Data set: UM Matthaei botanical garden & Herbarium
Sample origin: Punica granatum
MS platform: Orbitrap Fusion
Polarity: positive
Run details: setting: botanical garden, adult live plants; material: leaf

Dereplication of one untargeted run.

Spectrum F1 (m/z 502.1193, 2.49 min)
127.0391	6
153.0181	100	C7H5O4+
171.0289	18	C7H7O5+
177.1564	4
297.0590	20
315.0713	18	C13H15O9+
336.3404	8
336.3785	4
385.0372	5
Result: Level 2: [3,4,5-trihydroxy-6-(3,4,5-trihydroxybenzoyl)oxyoxan-2-yl]methyl 3,4,5-trihydroxybenzoate | C20H20O14 | [M+NH4]+ | O=C(OCC1OC(OC(=O)c2cc(O)c(O)c(O)c2)C(O)C(O)C1O)c1cc(O)c(O)c(O)c1 Regioisomers cannot be ruled out by MS2. (Phenylpropanoids and polyketides / Tannins)

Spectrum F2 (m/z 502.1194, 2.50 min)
97.0288	7	C5H5O2+
127.0392	5
153.0182	100	C7H5O4+
171.0289	17	C7H7O5+
297.0610	21	C13H13O8+
315.0706	13	C13H15O9+
Result: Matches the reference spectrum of [3,4,5-trihydroxy-6-(3,4,5-trihydroxybenzoyl)oxyoxan-2-yl]methyl 3,4,5-trihydroxybenzoate. Formula C20H20O14, ion [M+NH4]+, structure O=C(OCC1OC(OC(=O)c2cc(O)c(O)c(O)c2)C(O)C(O)C1O)c1cc(O)c(O)c(O)c1. Stereochemistry is not determined. Compound class: Phenylpropanoids and polyketides > Tannins.

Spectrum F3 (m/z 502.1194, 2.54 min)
60.9738	4
109.0288	4	C6H5O2+
127.0395	9
153.0182	100	C7H5O4+
171.0286	24	C7H7O5+
171.9644	5
297.0596	21	C13H13O8+
315.0721	18	C13H15O9+
336.3378	8
336.3759	9
395.7933	4
456.9156	4
Result: [M+NH4]+ of C20H20O14. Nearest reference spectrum [3,4,5-trihydroxy-6-(3,4,5-trihydroxybenzoyl)oxyoxan-2-yl]methyl 3,4,5-trihydroxybenzoate, O=C(OCC1OC(OC(=O)c2cc(O)c(O)c(O)c2)C(O)C(O)C1O)c1cc(O)c(O)c(O)c1; the fit is partial, so an isomer is as likely. (Tannins)

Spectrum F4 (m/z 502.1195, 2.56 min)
127.0387	4
153.0182	100	C7H5O4+
171.0286	23	C7H7O5+
297.0598	23	C13H13O8+
315.0716	13	C13H15O9+
336.3481	9
336.4128	6
377.8432	4
457.3516	4
490.7395	5
Result: Level 2: [3,4,5-trihydroxy-6-(3,4,5-trihydroxybenzoyl)oxyoxan-2-yl]methyl 3,4,5-trihydroxybenzoate | C20H20O14 | [M+NH4]+ | O=C(OCC1OC(OC(=O)c2cc(O)c(O)c(O)c2)C(O)C(O)C1O)c1cc(O)c(O)c(O)c1 No standard was run, so an isomer is possible. Class: Phenylpropanoids and polyketides / Tannins.

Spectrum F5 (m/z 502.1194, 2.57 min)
97.0289	7	C5H5O2+
127.0391	7
153.0182	100	C7H5O4+
171.0278	18
297.0602	23	C13H13O8+
315.0704	16	C13H15O9+
336.2666	7
336.3044	8
Result: [M+NH4]+ of [3,4,5-trihydroxy-6-(3,4,5-trihydroxybenzoyl)oxyoxan-2-yl]methyl 3,4,5-trihydroxybenzoate (C20H20O14); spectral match. O=C(OCC1OC(OC(=O)c2cc(O)c(O)c(O)c2)C(O)C(O)C1O)c1cc(O)c(O)c(O)c1 Regioisomers cannot be ruled out by MS2. Compound class: Phenylpropanoids and polyketides > Tannins.

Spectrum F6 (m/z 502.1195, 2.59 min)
127.0394	6
145.0500	5	C6H9O4+
153.0182	100	C7H5O4+
171.0288	16	C7H7O5+
297.0608	22	C13H13O8+
315.0712	19	C13H15O9+
Result: Level 2: [3,4,5-trihydroxy-6-(3,4,5-trihydroxybenzoyl)oxyoxan-2-yl]methyl 3,4,5-trihydroxybenzoate | C20H20O14 | [M+NH4]+ | O=C(OCC1OC(OC(=O)c2cc(O)c(O)c(O)c2)C(O)C(O)C1O)c1cc(O)c(O)c(O)c1 Isomers are not excluded. Class: Tannins.

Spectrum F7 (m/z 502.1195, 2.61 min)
97.0289	5	C5H5O2+
127.0391	7
153.0182	100	C7H5O4+
171.0285	19	C7H7O5+
297.0605	27	C13H13O8+
315.0704	20	C13H15O9+
Result: Level 2: [3,4,5-trihydroxy-6-(3,4,5-trihydroxybenzoyl)oxyoxan-2-yl]methyl 3,4,5-trihydroxybenzoate | C20H20O14 | [M+NH4]+ | O=C(OCC1OC(OC(=O)c2cc(O)c(O)c(O)c2)C(O)C(O)C1O)c1cc(O)c(O)c(O)c1 Stereochemistry is not determined. (Phenylpropanoids and polyketides / Tannins)

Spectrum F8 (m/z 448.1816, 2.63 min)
85.0291	5	C4H5O2+
110.0966	23	C7H12N+
138.0915	6	C8H12NO+
250.1075	60	C13H16NO4+
268.1179	37	C13H18NO5+
286.1284	100	C13H20NO6+
Result: Best ion formula, uncertain: C19H30NO11+.

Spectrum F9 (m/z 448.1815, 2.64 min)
85.0289	5	C4H5O2+
110.0967	27	C7H12N+
138.0912	5	C8H12NO+
145.0499	4	C6H9O4+
250.1072	68	C13H16NO4+
268.1176	38	C13H18NO5+
286.1283	100	C13H20NO6+
Result: Best ion formula, uncertain: C19H30NO11+.

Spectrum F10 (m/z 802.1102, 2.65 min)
277.0341	100	C13H9O7+
303.0133	25
336.2688	6
336.3065	5
345.0242	12	C16H9O9+
Result: Ion C34H28NO22+, likely [M+NH4]+ of C34H24O22; structure open. Class: Tannins.
Candidates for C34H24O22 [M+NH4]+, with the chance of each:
  Pedunculagin, O=C1OCC2OC(O)C3OC(=O)c4cc(O)c(O)c(O)c4-c4c(cc(O)c(O)c4O)C(=O)OC3C2OC(=O)c2cc(O)c(O)c(O)c2-c2c1cc(O)c(O)c2O (53%)
  Casuariin, O=C1OCC(O)C(C2OC(=O)c3cc(O)c(O)c(O)c3-c3c(O)c(O)c(O)c4c3C(=O)OC2C4O)OC(=O)c2cc(O)c(O)c(O)c2-c2c1cc(O)c(O)c2O (8%)
  something else (39%)

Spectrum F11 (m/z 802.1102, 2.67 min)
277.0342	100	C13H9O7+
303.0137	33
321.0230	5	C14H9O9+
345.0230	17	C16H9O9+
Result: Ion C34H28NO22+, likely [M+NH4]+ of C34H24O22; structure open. Class: Tannins.
Candidates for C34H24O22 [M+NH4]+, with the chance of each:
  Pedunculagin, O=C1OCC2OC(O)C3OC(=O)c4cc(O)c(O)c(O)c4-c4c(cc(O)c(O)c4O)C(=O)OC3C2OC(=O)c2cc(O)c(O)c(O)c2-c2c1cc(O)c(O)c2O (53%)
  Casuariin, O=C1OCC(O)C(C2OC(=O)c3cc(O)c(O)c(O)c3-c3c(O)c(O)c(O)c4c3C(=O)OC2C4O)OC(=O)c2cc(O)c(O)c(O)c2-c2c1cc(O)c(O)c2O (8%)
  something else (39%)

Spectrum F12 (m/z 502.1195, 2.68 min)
97.0290	5	C5H5O2+
127.0392	6
153.0182	100	C7H5O4+
171.0289	20	C7H7O5+
297.0601	20	C13H13O8+
315.0708	19	C13H15O9+
336.3024	5
336.3387	9
336.3918	4
Result: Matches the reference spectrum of [3,4,5-trihydroxy-6-(3,4,5-trihydroxybenzoyl)oxyoxan-2-yl]methyl 3,4,5-trihydroxybenzoate. Formula C20H20O14, ion [M+NH4]+, structure O=C(OCC1OC(OC(=O)c2cc(O)c(O)c(O)c2)C(O)C(O)C1O)c1cc(O)c(O)c(O)c1. Regioisomers cannot be ruled out by MS2. Compound class: Phenylpropanoids and polyketides > Tannins.

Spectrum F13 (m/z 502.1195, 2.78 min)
109.0288	5	C6H5O2+
127.0390	8
153.0182	100	C7H5O4+
171.0289	19	C7H7O5+
233.7626	4
297.0595	24	C13H13O8+
315.0711	14	C13H15O9+
326.2798	5
336.2907	7
336.3261	11
336.3871	5
428.8027	5
Result: [M+NH4]+ of [3,4,5-trihydroxy-6-(3,4,5-trihydroxybenzoyl)oxyoxan-2-yl]methyl 3,4,5-trihydroxybenzoate (C20H20O14); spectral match. O=C(OCC1OC(OC(=O)c2cc(O)c(O)c(O)c2)C(O)C(O)C1O)c1cc(O)c(O)c(O)c1 Regioisomers cannot be ruled out by MS2. Class: Phenylpropanoids and polyketides > Tannins.

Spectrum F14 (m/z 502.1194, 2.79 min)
97.0287	6	C5H5O2+
127.0393	8
153.0182	100	C7H5O4+
171.0292	18	C7H7O5+
230.2260	5
297.0604	17	C13H13O8+
315.0710	14	C13H15O9+
Result: Putatively [3,4,5-trihydroxy-6-(3,4,5-trihydroxybenzoyl)oxyoxan-2-yl]methyl 3,4,5-trihydroxybenzoate (C20H20O14, [M+NH4]+): O=C(OCC1OC(OC(=O)c2cc(O)c(O)c(O)c2)C(O)C(O)C1O)c1cc(O)c(O)c(O)c1 No standard was run, so an isomer is possible. (Phenylpropanoids and polyketides / Tannins)

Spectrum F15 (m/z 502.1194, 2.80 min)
127.0395	6
153.0182	100	C7H5O4+
171.0287	21	C7H7O5+
297.0600	18	C13H13O8+
315.0721	9	C13H15O9+
336.3565	6
Result: Level 2: [3,4,5-trihydroxy-6-(3,4,5-trihydroxybenzoyl)oxyoxan-2-yl]methyl 3,4,5-trihydroxybenzoate | C20H20O14 | [M+NH4]+ | Oc1cc(C(=O)OC2OC(COC(=O)c3cc(O)c(O)c(O)c3)C(O)C(O)C2O)cc(O)c1O Regioisomers cannot be ruled out by MS2. (Tannins)

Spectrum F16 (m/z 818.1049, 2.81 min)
81.0344	5	C5H5O+
277.0343	100	C13H9O7+
303.0141	19
337.0192	11	C14H9O10+
Result: Ion C34H28NO23+, likely [M+NH4]+ of C34H24O23; structure open. Class: Tannins.

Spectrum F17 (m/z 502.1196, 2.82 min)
127.0394	8
153.0183	100	C7H5O4+
171.0287	15	C7H7O5+
297.0606	24	C13H13O8+
315.0732	12	C16H13NO6+•
336.3830	7
Result: C20H20O14, seen as [M+NH4]+. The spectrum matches [3,4,5-trihydroxy-6-(3,4,5-trihydroxybenzoyl)oxyoxan-2-yl]methyl 3,4,5-trihydroxybenzoate, O=C(OCC1OC(OC(=O)c2cc(O)c(O)c(O)c2)C(O)C(O)C1O)c1cc(O)c(O)c(O)c1 (MSI level 2). A positional isomer or stereoisomer could give the same spectrum. Compound class: Tannins.

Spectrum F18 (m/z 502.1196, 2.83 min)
127.0391	7
153.0182	100	C7H5O4+
171.0287	16	C7H7O5+
297.0608	17	C13H13O8+
315.0703	14	C13H15O9+
Result: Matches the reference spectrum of [3,4,5-trihydroxy-6-(3,4,5-trihydroxybenzoyl)oxyoxan-2-yl]methyl 3,4,5-trihydroxybenzoate. Formula C20H20O14, ion [M+NH4]+, structure O=C(OCC1OC(OC(=O)c2cc(O)c(O)c(O)c2)C(O)C(O)C1O)c1cc(O)c(O)c(O)c1. Regioisomers cannot be ruled out by MS2. (Phenylpropanoids and polyketides / Tannins)

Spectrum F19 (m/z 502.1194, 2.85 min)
127.0393	9
153.0182	100	C7H5O4+
171.0290	18	C7H7O5+
297.0601	21	C13H13O8+
315.0714	18	C13H15O9+
Result: [3,4,5-trihydroxy-6-(3,4,5-trihydroxybenzoyl)oxyoxan-2-yl]methyl 3,4,5-trihydroxybenzoate, C20H20O14, [M+NH4]+, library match (level 2). SMILES O=C(OCC1OC(OC(=O)c2cc(O)c(O)c(O)c2)C(O)C(O)C1O)c1cc(O)c(O)c(O)c1 Stereochemistry is not determined. (Phenylpropanoids and polyketides > Tannins)

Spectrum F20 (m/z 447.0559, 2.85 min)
109.0289	7	C6H5O2+
127.0393	10
277.0340	100	C13H9O7+
303.0137	21
336.3698	6
336.4042	5
447.0543	5	precursor
Result: Ion formula C20H15O12+; adduct and structure open. Class: Tannins.

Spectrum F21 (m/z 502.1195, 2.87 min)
127.0390	5
153.0182	100	C7H5O4+
171.0291	19	C7H7O5+
297.0612	15	C13H13O8+
315.0700	17	C13H15O9+
336.3079	6
336.3485	7
Result: C20H20O14, seen as [M+NH4]+. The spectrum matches [3,4,5-trihydroxy-6-(3,4,5-trihydroxybenzoyl)oxyoxan-2-yl]methyl 3,4,5-trihydroxybenzoate, O=C(OCC1OC(OC(=O)c2cc(O)c(O)c(O)c2)C(O)C(O)C1O)c1cc(O)c(O)c(O)c1 (MSI level 2). Regioisomers cannot be ruled out by MS2. Belongs to Phenylpropanoids and polyketides / Tannins.

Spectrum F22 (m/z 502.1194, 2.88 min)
97.0289	6	C5H5O2+
127.0389	8
153.0182	100	C7H5O4+
171.0287	17	C7H7O5+
297.0604	23	C13H13O8+
315.0717	18	C13H15O9+
Result: [M+NH4]+, C20H20O14, O=C(OCC1OC(OC(=O)c2cc(O)c(O)c(O)c2)C(O)C(O)C1O)c1cc(O)c(O)c(O)c1, [3,4,5-trihydroxy-6-(3,4,5-trihydroxybenzoyl)oxyoxan-2-yl]methyl 3,4,5-trihydroxybenzoate [level 2] Isomers are not excluded. Belongs to Tannins.
